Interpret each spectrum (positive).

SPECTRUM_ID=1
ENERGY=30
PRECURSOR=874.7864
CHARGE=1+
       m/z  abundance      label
   67.0550         63    C5H7+
   73.1067         40
   81.0706         42    C6H9+
   95.0864         65   C7H11+
  120.0965         42
  314.7090         46
  575.5067         57 C37H67O4+
  577.5133         61
  601.5204        100 C39H69O4+
  641.5162         49
  841.4640         52
Result: Ion C55H104NO6+, likely [M+NH4]+ of C55H100O6; structure open. Class: Glycerolipids. Confidence 0.97. tR 231 s.

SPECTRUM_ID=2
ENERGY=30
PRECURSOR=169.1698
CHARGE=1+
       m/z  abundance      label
   57.0708          7    C4H9+
   69.0707          5    C5H9+
   71.0863          5 C5H11+ (loss of C5H10N2)
   72.0816          5 C4H10N+ (loss of C6H11N)
   81.0706          4 C6H9+ (loss of C4H12N2)
   84.0815         17 C5H10N+ (loss of C5H11N)
   86.0973         40 C5H12N+ (loss of C5H9N)
  100.1128          4 C6H14N+ (loss of C4H7N)
  103.9709          2
  109.0655         12
  113.1079          5 C6H13N2+ (loss of C4H8)
  123.0809          7
  169.1701        100 C10H21N2+ (precursor)
Result: Ion C10H21N2+, likely [M+H]+ of C10H20N2; structure open. Confidence 0.73. tR 214 s.

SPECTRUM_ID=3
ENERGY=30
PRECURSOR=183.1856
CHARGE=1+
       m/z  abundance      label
   53.9851          2
   57.0709          3    C4H9+
   64.0465          2
   69.0706          3    C5H9+
   71.0865         22   C5H11+
   84.0818          4 C5H10N+ (loss of C6H13N)
   86.0972         17 C5H12N+ (loss of C6H11N)
   95.0857          3 C7H11+ (loss of C4H12N2)
   98.0973         14 C6H12N+ (loss of C5H11N)
  100.1127         12 C6H14N+ (loss of C5H9N)
  101.0342          2
  112.0032          3
  113.1078          7 C6H13N2+ (loss of C5H10)
  123.0808          6
  124.9276          2
  127.0157          3
  128.9502          2
  154.1593          3 C10H20N+ (loss of CH3N)
  165.1385          3
  183.1858        100 C11H23N2+ (precursor)
Result: The ion is C11H23N2+. Confidence 0.95. tR 217 s.
Chance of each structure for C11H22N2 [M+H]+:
N,N'-dipentylmethanediimine, CCCCCN=C=NCCCCC: 0.10
other: 0.90

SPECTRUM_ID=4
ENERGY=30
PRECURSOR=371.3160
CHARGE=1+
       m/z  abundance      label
   55.0553          3    C4H7+
   57.0710         19 C4H9+ (*CCCC)
   71.0865         23   C5H11+
   83.0500          4   C5H7O+
  101.0604         39  C5H9O2+
  111.0447         46  C6H7O2+
  129.0550        100  C6H9O3+
  147.0655         43 C6H11O4+
  268.2633          5
Result: [M+H]+, C22H42O4, CCCCC(CC)COC(=O)CCCCC(=O)OCC(CC)CCCC, Di(2-ethylhexyl) adipate [level 2]. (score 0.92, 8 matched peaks). tR 206 s.

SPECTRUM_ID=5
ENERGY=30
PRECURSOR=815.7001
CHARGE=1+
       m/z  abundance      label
   75.0825          3
   86.0972         11  C5H12N+
  125.0004          6 C2H6O4P+
  184.0735        100 C5H15NO4P+
  559.7645          5
  651.7010          5
Result: Level 3: SM 42:1;O2 | C47H95N2O6P | [M+H]+. Sum composition; the individual chains are not resolved. tR 223 s.

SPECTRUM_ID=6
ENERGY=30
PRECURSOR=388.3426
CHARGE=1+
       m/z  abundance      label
   55.0015         12
   71.0864         17   C5H11+
  101.0600         23  C5H9O2+
  111.0446         36  C6H7O2+
  129.0549        100  C6H9O3+
  147.0656         42 C6H11O4+
  299.1339         14
Result: The ion is C22H46NO4+. Class: Fatty Acyls. Confidence 1.00. tR 230 s.

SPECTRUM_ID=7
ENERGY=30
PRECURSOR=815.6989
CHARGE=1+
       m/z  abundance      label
   86.0971          8  C5H12N+
  104.1079          3
  125.0000          4
  184.0735        100 C5H15NO4P+
  298.3248          2
  303.2430          2
  514.0043          2
  572.9494          2
Result: sphingomyelin; SM 42:1;O2; C47H95N2O6P; [M+H]+. tR 214 s.

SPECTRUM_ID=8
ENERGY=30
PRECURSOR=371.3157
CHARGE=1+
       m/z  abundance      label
   55.0553          4    C4H7+
   57.0709         20 C4H9+ (*CCCC)
   71.0865         24   C5H11+
   83.0499          7   C5H7O+
   91.0580          2
  101.0604         45  C5H9O2+
  111.0446         48  C6H7O2+
  129.0549        100  C6H9O3+
  147.0654         40 C6H11O4+
  268.2635          7
Result: [M+H]+ of Di(2-ethylhexyl) adipate (C22H42O4); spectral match. CCCCC(CC)COC(=O)CCCCC(=O)OCC(CC)CCCC. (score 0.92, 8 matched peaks). tR 221 s.

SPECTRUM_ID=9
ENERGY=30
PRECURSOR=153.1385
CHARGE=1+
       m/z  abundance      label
   83.0609          1 C4H7N2+ (loss of C5H10)
   93.0706          1 C7H9+ (loss of C2H8N2)
   97.0768          1 C5H9N2+ (loss of C4H8)
  109.0766          1 C6H9N2+ (loss of C3H8)
  111.0809          2
  123.0923          1 C7H11N2+ (loss of C2H6)
  124.0997          3
  153.1388        100 C9H17N2+ (precursor)
Result: The ion is C9H17N2+. Confidence 0.97. tR 214 s.

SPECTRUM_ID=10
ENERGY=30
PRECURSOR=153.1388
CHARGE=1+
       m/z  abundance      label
   83.0610          1 C4H7N2+ (loss of C5H10)
   97.0765          1 C5H9N2+ (loss of C4H8)
  110.0842          1
  111.0809          1
  123.0920          1 C7H11N2+ (loss of C2H6)
  124.0999          3
  153.1388        100 C9H17N2+ (precursor)
Result: The ion is C9H17N2+. Confidence 0.97. tR 223 s.

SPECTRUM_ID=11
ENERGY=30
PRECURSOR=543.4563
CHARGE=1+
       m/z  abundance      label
   92.9385         12
  102.1286        100  C6H16N+
  164.8343         11
  207.2619         10
  231.8398         12
  450.1417         12
Result: The ion is C27H63N2O8+. Another ion of the same compound would help confirm this. Confidence 0.92. tR 225 s.

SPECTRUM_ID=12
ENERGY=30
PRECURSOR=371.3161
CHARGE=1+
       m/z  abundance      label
   55.0552          4    C4H7+
   57.0710         19 C4H9+ (*CCCC)
   71.0865         21   C5H11+
   83.0498          3   C5H7O+
  101.0603         41  C5H9O2+
  111.0446         50  C6H7O2+
  129.0549        100  C6H9O3+
  147.0654         39 C6H11O4+
  268.2639          8
Result: Di(2-ethylhexyl) adipate, C22H42O4, [M+H]+, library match (level 2). SMILES CCCCC(CC)COC(=O)CCCCC(=O)OCC(CC)CCCC. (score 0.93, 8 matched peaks). tR 229 s.

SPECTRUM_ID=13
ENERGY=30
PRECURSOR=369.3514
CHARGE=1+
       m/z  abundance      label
   69.0708         13    C5H9+
   71.0865         10   C5H11+
   81.0707         33    C6H9+
   83.0864         22   C6H11+
   95.0863         35   C7H11+
   97.1018         15   C7H13+
  107.0859         11   C8H11+
  109.1017         41   C8H13+
  111.1175         11   C8H15+
  119.0861         11   C9H11+
  121.1016         14   C9H13+
  123.1171         21   C9H15+
  133.1015         13  C10H13+
  135.1170         41  C10H15+
  147.1170         56  C11H15+
  149.1328         21  C11H17+
  161.1327         55  C12H17+
  163.1485          9  C12H19+
  175.1485         22  C13H19+
  189.1640         12  C14H21+
  203.1794         11
  215.1799         15  C16H23+
  229.1953         11
  233.2272          9  C17H29+
  243.2111         13  C18H27+
  257.2271         10  C19H29+
  259.2422         11
  369.3518        100 C27H45+ (precursor)
Result: The ion is C27H45+. Possibly formed in the source. Confidence 1.00. tR 215 s.

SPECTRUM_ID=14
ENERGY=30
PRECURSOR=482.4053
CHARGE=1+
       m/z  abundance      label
   57.0710         23    C4H9+
   71.0867         17   C5H11+
   85.0128         15
   85.1017         25   C6H13+
   89.0605        100
  133.0865         59
  192.0190         18
  308.2031         17
  309.0222         19
  381.1988         18
Result: Ion C25H56NO7+, likely [M+NH4]+ of C25H52O7; structure open. Class: Organooxygen compounds. Confidence 0.94. tR 220 s.
Chance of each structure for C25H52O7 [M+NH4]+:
CCCCCCCCCCCCCOCCOCCOCCOCCOCCOCCO: 0.30
other: 0.70

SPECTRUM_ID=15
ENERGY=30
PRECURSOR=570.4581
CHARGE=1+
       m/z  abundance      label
   57.0709         45    C4H9+
   71.0863         46   C5H11+
   85.1022         32   C6H13+
   89.0603        100  C4H9O2+
  111.9367         23
  133.0864         61 C6H13O3+
  177.1128         31 C8H17O4+
  214.7756         36
  305.0045         30
  352.7369         27
Result: Ion C29H64NO9+, likely [M+NH4]+ of C29H60O9; structure open. Class: Organooxygen compounds. Confidence 0.95. tR 225 s.
Chance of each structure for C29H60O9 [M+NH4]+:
CCCCCCCCCCCCCOCCOCCOCCOCCOCCOCCOCCOCCO: 0.52
CC(C)CCCCCCCCCCOCCOCCOCCOCCOCCOCCOCCOCCO: 0.05
CCCCCCCCCCCC(C)OCCOCCOCCOCCOCCOCCOCCOCCO: 0.04
other: 0.39

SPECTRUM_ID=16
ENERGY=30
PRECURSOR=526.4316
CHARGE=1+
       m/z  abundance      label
   57.0707         25    C4H9+
   85.1018         24   C6H13+
   89.0605        100
  133.0861         50
  208.1656         20
  426.8719         26
Result: Ion C27H60NO8+, likely [M+NH4]+ of C27H56O8; structure open. Confidence 0.94. tR 222 s.
Chance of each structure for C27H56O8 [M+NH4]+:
CCCCCCCCCCCCCOCCOCCOCCOCCOCCOCCOCCO: 0.62
CC(C)CCCCCCCCCCOCCOCCOCCOCCOCCOCCOCCO: 0.04
other: 0.34

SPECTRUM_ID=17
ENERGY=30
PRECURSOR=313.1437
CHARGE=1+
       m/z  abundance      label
   66.0798         21
   77.0696         19
   91.0551        100    C7H7+
  149.0229         40
Result: Benzyl butyl phthalate, CCCCOC(=O)c1ccccc1C(=O)OCc1ccccc1 or a close isomer (C19H20O4, [M+H]+). Confidence 0.93. tR 230 s.
Chance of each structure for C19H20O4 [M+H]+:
Benzyl butyl phthalate, CCCCOC(=O)c1ccccc1C(=O)OCc1ccccc1: 0.93
other: 0.07

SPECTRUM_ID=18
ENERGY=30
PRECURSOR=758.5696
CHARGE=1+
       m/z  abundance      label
   56.9617          2
   74.1036          3
   76.0867          3
   86.0972          7  C5H12N+
   96.9239          2
  136.0908          3
  142.0404          3
  148.9928          3
  168.1355          3
  182.8795          3
  184.0736        100 C5H15NO4P+
  315.8406          3
  363.6903          3
Result: [M+H]+ of PC 34:2, C42H80NO8P (rule-based lipid annotation). tR 218 s.

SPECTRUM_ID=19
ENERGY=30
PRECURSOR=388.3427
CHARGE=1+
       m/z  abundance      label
   57.0709         19 C4H9+ (*CCCC)
   68.9932         11
   71.0865         18   C5H11+
   72.9487         12
  101.0606         28  C5H9O2+
  111.0441         32  C6H7O2+
  118.8617         13
  129.0550        100  C6H9O3+
  147.0651         45 C6H11O4+
  153.8698         12
  255.9693         16
Result: Best structure, with high confidence: Di(2-ethylhexyl) adipate, CCCCC(CC)COC(=O)CCCCC(=O)OCC(CC)CCCC (C22H42O4, [M+NH4]+). Class: Fatty Acyls. Confidence 0.91. tR 208 s.
Chance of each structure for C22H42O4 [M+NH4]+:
Di(2-ethylhexyl) adipate, CCCCC(CC)COC(=O)CCCCC(=O)OCC(CC)CCCC: 0.91
other: 0.09

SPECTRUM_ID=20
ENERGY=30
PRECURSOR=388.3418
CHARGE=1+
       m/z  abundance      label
   88.1131         18
  101.0602         21  C5H9O2+
  102.1284         16
  104.0848         12
  111.0446         39  C6H7O2+
  129.0552        100  C6H9O3+
  147.0654         35 C6H11O4+
  186.1757         12
  313.2502         12
Result: The ion is C22H46NO4+. Confidence 1.00. tR 220 s.

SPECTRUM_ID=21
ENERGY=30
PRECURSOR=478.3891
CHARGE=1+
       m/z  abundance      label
   88.1129        100  C5H14N+
  102.1283         11  C6H16N+
Result: Best ion formula, uncertain: C29H52NO4+. Confidence 0.88. tR 222 s.

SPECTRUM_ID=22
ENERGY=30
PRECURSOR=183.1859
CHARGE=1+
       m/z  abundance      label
   57.0709          4    C4H9+
   59.0641          3
   71.0865         23   C5H11+
   81.0707          4    C6H9+
   84.0817          8 C5H10N+ (loss of C6H13N)
   86.0973         19 C5H12N+ (loss of C6H11N)
   91.0820          3
   95.0861          8 C7H11+ (loss of C4H12N2)
   98.0971         16 C6H12N+ (loss of C5H11N)
  100.1128         17 C6H14N+ (loss of C5H9N)
  102.9648          3
  113.1078          6 C6H13N2+ (loss of C5H10)
  123.0810         20
  165.1382          4
  167.8150          3
  183.1859        100 C11H23N2+ (precursor)
Result: The ion is C11H23N2+. Confidence 0.95. tR 207 s.
Chance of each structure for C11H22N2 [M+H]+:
N,N'-dipentylmethanediimine, CCCCCN=C=NCCCCC: 0.10
other: 0.90

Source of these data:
Sample origin: Homo sapiens
MS platform: Thermo Q Exactive Orbitrap
Study design: Untargeted lipidomics of whole blood from patients with maple syrup urine disease (MSUD), MSUD patients after liver transplantation, and healthy controls. The study asks how blood lipid profiles differ between these groups.
Sample: material: whole blood; method: reversed-phase C18, positive mode; extract: methanol; clinical group: healthy control; sample source: Whole blood
Title: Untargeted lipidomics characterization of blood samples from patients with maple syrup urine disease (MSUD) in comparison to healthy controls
